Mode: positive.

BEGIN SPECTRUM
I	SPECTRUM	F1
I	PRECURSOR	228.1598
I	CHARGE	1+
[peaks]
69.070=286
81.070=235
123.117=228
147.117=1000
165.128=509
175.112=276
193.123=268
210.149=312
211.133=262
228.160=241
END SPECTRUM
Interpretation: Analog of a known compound (NC(CCCCCC(=O)O)CCCCC(=O)O); mass difference -18.0106, -H2O. Ion formula C12H22NO3+. The formula is firmer than the structure. RT 2.4 min.
Annotated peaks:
69.070 C5H9+ (C7H13NO3 lost)
81.070 C6H9+ (C6H13NO3 lost)
123.117 C9H15+ (C3H7NO3 lost)
147.117 C11H15+ (CH7NO3 lost)
165.128 C11H17O+ (CH5NO2 lost)
175.112 C12H15O+ (2 H2O + NH3 lost)
193.123 C12H17O2+ (H2O + NH3 lost)
211.133 C12H19O3+ (NH3 lost)
228.160 precursor

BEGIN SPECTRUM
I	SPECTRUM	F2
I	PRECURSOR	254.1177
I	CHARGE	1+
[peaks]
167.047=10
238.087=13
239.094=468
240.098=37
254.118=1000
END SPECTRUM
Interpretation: Ion C16H16NO2+, likely [M+H]+ of C16H15NO2; structure open. RT 2.7 min.
Annotated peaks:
239.094 C15H13NO2+•
254.118 precursor

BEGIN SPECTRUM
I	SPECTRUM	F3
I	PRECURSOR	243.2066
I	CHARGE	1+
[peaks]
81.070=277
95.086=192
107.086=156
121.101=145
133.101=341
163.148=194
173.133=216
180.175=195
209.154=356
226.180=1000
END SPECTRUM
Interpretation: The ion is C13H27N2O2+. Another ion of the same compound would help confirm this. RT 2.6 min.
Annotated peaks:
81.070 C6H9+ (C7H18N2O2 lost)
95.086 C7H11+ (C6H16N2O2 lost)
107.086 C8H11+ (C5H16N2O2 lost)
121.101 C9H13+ (C4H14N2O2 lost)
133.101 C10H13+ (C3H14N2O2 lost)
163.148 C12H19+ (CH8N2O2 lost)
180.175 C12H22N+ (CH5NO2 lost)
226.180 C13H24NO2+ (NH3 lost)

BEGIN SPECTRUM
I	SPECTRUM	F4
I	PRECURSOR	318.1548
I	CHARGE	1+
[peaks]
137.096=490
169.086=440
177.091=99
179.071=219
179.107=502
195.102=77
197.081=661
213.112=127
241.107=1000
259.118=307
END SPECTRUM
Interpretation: Ion C14H24NO7+, likely [M+NH4]+ of C14H20O7; structure open. RT 2.7 min.
Annotated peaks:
137.096 C9H13O+ (C5H11NO6 lost)
169.086 C9H13O3+ (C5H11NO4 lost)
177.091 C11H13O2+ (C3H11NO5 lost)
179.107 C11H15O2+ (C3H9NO5 lost)
195.102 C11H15O3+ (C3H9NO4 lost)
197.081 C10H13O4+ (C4H11NO3 lost)
213.112 C11H17O4+ (C3H7NO3 lost)
241.107 C12H17O5+ (C2H7NO2 lost)
259.118 C12H19O6+ (C2H5NO lost)

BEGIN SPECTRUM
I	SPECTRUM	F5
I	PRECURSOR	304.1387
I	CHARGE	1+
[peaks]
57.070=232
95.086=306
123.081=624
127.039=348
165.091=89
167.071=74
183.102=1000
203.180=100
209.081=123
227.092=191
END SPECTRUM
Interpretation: Ion C13H22NO7+, likely [M+NH4]+ of C13H18O7; structure open. RT 2.5 min.
Annotated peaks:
57.070 C4H9+
95.086 C7H11+
123.081 C8H11O+ (C5H11NO6 lost)
127.039 C6H7O3+ (C7H15NO4 lost)
165.091 C10H13O2+ (C3H9NO5 lost)
167.071 C9H11O3+ (C4H11NO4 lost)
183.102 C10H15O3+ (C3H7NO4 lost)
209.081 C11H13O4+ (C2H9NO3 lost)
227.092 C11H15O5+ (C2H7NO2 lost)

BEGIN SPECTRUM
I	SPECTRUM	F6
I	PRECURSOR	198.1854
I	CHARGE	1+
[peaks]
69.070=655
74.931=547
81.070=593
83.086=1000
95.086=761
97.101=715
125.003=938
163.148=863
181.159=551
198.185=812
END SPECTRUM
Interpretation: The ion is C12H24NO+. RT 2.8 min.
Annotated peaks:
69.070 C5H9+ (C7H15NO lost)
81.070 C6H9+ (C6H15NO lost)
83.086 C6H11+ (C6H13NO lost)
95.086 C7H11+ (C5H13NO lost)
97.101 C7H13+ (C5H11NO lost)
163.148 C12H19+ (H2O + NH3 lost)
181.159 C12H21O+ (NH3 lost)
198.185 precursor

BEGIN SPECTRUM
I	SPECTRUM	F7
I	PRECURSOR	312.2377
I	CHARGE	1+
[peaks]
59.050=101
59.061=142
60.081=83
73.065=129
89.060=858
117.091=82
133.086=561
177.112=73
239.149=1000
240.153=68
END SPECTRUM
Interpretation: Ion C14H34NO6+, likely [M+NH4]+ of C14H30O6; structure open. Likely class: Organooxygen compounds. RT 2.4 min.
Annotated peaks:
59.050 C3H7O+
73.065 C4H9O+
89.060 C4H9O2+
117.091 C6H13O2+ (C8H21NO4 lost)
133.086 C6H13O3+ (C8H21NO3 lost)
239.149 C10H23O6+ (C4H11N lost)

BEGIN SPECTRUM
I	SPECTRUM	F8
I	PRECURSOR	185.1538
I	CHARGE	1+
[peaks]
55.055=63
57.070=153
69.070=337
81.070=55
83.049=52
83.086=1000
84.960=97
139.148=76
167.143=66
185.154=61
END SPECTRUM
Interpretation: The ion is C11H21O2+. RT 2.8 min.
Annotated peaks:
55.055 C4H7+ (C7H14O2 lost)
57.070 C4H9+ (C7H12O2 lost)
69.070 C5H9+ (C6H12O2 lost)
81.070 C6H9+ (C5H12O2 lost)
83.049 C5H7O+ (C6H14O lost)
83.086 C6H11+ (C5H10O2 lost)
139.148 C10H19+ (CH2O2 lost)
167.143 C11H19O+ (H2O lost)
185.154 precursor

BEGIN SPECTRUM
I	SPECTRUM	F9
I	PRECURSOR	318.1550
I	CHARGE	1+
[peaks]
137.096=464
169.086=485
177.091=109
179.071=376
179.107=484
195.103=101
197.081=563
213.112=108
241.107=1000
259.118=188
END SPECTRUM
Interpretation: Ion C14H24NO7+, likely [M+NH4]+ of C14H20O7; structure open. RT 2.4 min.
Annotated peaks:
137.096 C9H13O+ (C5H11NO6 lost)
169.086 C9H13O3+ (C5H11NO4 lost)
177.091 C11H13O2+ (C3H11NO5 lost)
179.107 C11H15O2+ (C3H9NO5 lost)
195.103 C11H15O3+ (C3H9NO4 lost)
197.081 C10H13O4+ (C4H11NO3 lost)
213.112 C11H17O4+ (C3H7NO3 lost)
241.107 C12H17O5+ (C2H7NO2 lost)
259.118 C12H19O6+ (C2H5NO lost)

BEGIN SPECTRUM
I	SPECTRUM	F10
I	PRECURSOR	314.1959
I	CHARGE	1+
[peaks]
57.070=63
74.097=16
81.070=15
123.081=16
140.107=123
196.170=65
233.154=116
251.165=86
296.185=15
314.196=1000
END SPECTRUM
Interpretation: Ion C16H28NO5+, likely [M+H]+ of C16H27NO5; structure open. RT 2.7 min.
Annotated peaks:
57.070 C4H9+
74.097 C4H12N+
81.070 C6H9+
123.081 C8H11O+ (C8H17NO4 lost)
140.107 C8H14NO+ (C8H14O4 lost)
196.170 C12H22NO+ (C4H6O4 lost)
233.154 C15H21O2+ (CH7NO3 lost)
251.165 C15H23O3+ (CH5NO2 lost)
296.185 C16H26NO4+ (H2O lost)
314.196 precursor

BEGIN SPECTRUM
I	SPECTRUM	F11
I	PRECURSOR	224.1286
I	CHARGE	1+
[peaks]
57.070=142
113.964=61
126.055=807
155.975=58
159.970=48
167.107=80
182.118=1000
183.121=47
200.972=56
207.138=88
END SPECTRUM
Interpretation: The ion is C12H18NO3+. Likely class: Benzene and substituted derivatives. RT 2.5 min.
Annotated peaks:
57.070 C4H9+ (C8H9NO3 lost)
126.055 C6H8NO2+ (C6H10O lost)
167.107 C10H15O2+ (C2H3NO lost)
182.118 C10H16NO2+ (C2H2O lost)

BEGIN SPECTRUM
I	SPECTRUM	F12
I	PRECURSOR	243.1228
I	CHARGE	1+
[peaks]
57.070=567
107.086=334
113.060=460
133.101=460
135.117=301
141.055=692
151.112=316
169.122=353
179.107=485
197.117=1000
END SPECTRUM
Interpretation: Ion C12H19O5+, likely [M+H]+ of C12H18O5; structure open. RT 2.7 min.
Annotated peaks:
57.070 C4H9+ (C8H10O5 lost)
107.086 C8H11+ (C4H8O5 lost)
113.060 C6H9O2+ (C6H10O3 lost)
133.101 C10H13+ (C2H6O5 lost)
135.117 C10H15+ (C2H4O5 lost)
141.055 C7H9O3+ (C5H10O2 lost)
151.112 C10H15O+ (C2H4O4 lost)
169.122 C10H17O2+ (C2H2O3 lost)
179.107 C11H15O2+ (CH2O2 + H2O lost)
197.117 C11H17O3+ (CH2O2 lost)

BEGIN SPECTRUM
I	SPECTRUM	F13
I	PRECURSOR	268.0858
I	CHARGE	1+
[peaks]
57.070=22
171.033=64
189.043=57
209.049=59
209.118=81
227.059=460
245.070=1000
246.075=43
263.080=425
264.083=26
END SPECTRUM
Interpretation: No annotation. RT 2.3 min.

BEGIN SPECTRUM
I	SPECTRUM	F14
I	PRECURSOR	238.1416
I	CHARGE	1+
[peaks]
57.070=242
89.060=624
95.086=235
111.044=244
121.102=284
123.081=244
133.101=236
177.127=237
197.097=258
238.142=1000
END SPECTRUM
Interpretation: Ion C11H21NNaO3+, likely [M+Na]+ of C11H21NO3; structure open. Another ion of the same compound would help confirm this. RT 2.5 min.
Annotated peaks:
57.070 C4H9+ (C7H12NNaO3 lost)
95.086 C7H11+ (C4H10NNaO3 lost)
111.044 C6H7O2+ (C5H14NNaO lost)
121.102 C9H13+ (C2H8NNaO3 lost)
123.081 C8H11O+ (C3H10NNaO2 lost)
133.101 C10H13+ (CH8NNaO3 lost)
238.142 precursor

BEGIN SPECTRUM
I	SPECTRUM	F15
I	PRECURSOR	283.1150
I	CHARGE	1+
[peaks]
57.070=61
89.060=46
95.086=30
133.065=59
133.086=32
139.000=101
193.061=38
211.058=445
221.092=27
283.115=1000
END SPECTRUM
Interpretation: Ion C12H20NaO6+, likely [M+Na]+ of C12H20O6; structure open. RT 2.9 min.
Annotated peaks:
57.070 C4H9+
89.060 C4H9O2+ (C8H11NaO4 lost)
95.086 C7H11+ (C5H9NaO6 lost)
133.065 C9H9O+ (C3H11NaO5 lost)
133.086 C6H13O3+ (C6H7NaO3 lost)
139.000 C4H4NaO4+ (C8H16O2 lost)
211.058 C8H12NaO5+ (C4H8O lost)
283.115 precursor

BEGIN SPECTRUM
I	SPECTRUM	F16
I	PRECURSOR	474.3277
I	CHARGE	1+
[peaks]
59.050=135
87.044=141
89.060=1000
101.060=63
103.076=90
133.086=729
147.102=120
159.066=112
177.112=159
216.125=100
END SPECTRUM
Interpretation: Level 3: related to the [M+NH4]+ ion of undecaethylene glycol, OCCOCCOCCOCCOCCOCCOCCOCCOCCOCCOCCO, with -CH2O2 (-46.0055 Da). That gives C21H44O10 ([M+NH4]+). The scaffold is a hypothesis. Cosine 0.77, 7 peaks. RT 2.3 min.
Annotated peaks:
87.044 C4H7O2+
89.060 C4H9O2+
133.086 C6H13O3+
177.112 C8H17O4+

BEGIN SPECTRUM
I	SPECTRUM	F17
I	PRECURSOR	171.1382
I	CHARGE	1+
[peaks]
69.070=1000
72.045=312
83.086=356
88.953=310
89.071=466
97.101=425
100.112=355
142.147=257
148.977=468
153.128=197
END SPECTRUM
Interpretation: Ion C10H19O2+, likely [M+H]+ of C10H18O2; structure open. RT 2.8 min.
Annotated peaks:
69.070 C5H9+ (C5H10O2 lost)
83.086 C6H11+ (C4H8O2 lost)
97.101 C7H13+ (C3H6O2 lost)
153.128 C10H17O+ (H2O lost)

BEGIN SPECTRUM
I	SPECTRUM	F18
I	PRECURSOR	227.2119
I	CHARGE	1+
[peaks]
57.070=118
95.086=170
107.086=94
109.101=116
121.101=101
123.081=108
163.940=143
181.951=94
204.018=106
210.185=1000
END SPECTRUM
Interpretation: Ion C13H27N2O+, likely [M+H]+ of C13H26N2O; structure open. RT 2.6 min.
Annotated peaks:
57.070 C4H9+ (C9H18N2O lost)
95.086 C7H11+ (C6H16N2O lost)
107.086 C8H11+ (C5H16N2O lost)
109.101 C8H13+ (C5H14N2O lost)
121.101 C9H13+ (C4H14N2O lost)
123.081 C8H11O+ (C5H16N2 lost)
210.185 C13H24NO+ (NH3 lost)

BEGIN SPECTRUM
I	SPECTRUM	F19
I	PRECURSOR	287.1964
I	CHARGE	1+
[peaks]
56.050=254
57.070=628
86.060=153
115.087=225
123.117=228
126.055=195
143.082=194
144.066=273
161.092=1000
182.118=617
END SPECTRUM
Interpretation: Ion C14H27N2O4+, likely [M+H]+ of C14H26N2O4; structure open. Likely class: Carboxylic acids and derivatives. RT 2.5 min.
Annotated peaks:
56.050 C3H6N+
57.070 C4H9+
86.060 C4H8NO+
115.087 C5H11N2O+ (C9H16O3 lost)
123.117 C9H15+ (C5H12N2O4 lost)
126.055 C6H8NO2+ (C8H19NO2 lost)
143.082 C6H11N2O2+ (C8H16O2 lost)
144.066 C6H10NO3+ (C8H17NO lost)
161.092 C6H13N2O3+ (C8H14O lost)
182.118 C10H16NO2+ (C4H11NO2 lost)

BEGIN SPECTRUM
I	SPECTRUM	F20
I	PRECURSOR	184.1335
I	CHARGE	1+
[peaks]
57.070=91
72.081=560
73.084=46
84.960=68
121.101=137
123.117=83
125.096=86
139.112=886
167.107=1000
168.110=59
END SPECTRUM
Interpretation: The ion is C10H18NO2+. RT 2.5 min.
Annotated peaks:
57.070 C4H9+ (C6H9NO2 lost)
72.081 C4H10N+ (C6H8O2 lost)
121.101 C9H13+ (CH5NO2 lost)
123.117 C9H15+ (CH3NO2 lost)
125.096 C8H13O+ (C2H5NO lost)
139.112 C9H15O+ (CH3NO lost)
167.107 C10H15O2+ (NH3 lost)

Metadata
Source given for the study: environmental samples
Acquired on: Q Exactive
Preparation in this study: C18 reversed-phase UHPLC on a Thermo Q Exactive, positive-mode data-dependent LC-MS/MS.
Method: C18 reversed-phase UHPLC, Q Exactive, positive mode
Study: EMP 500 Metabolomics
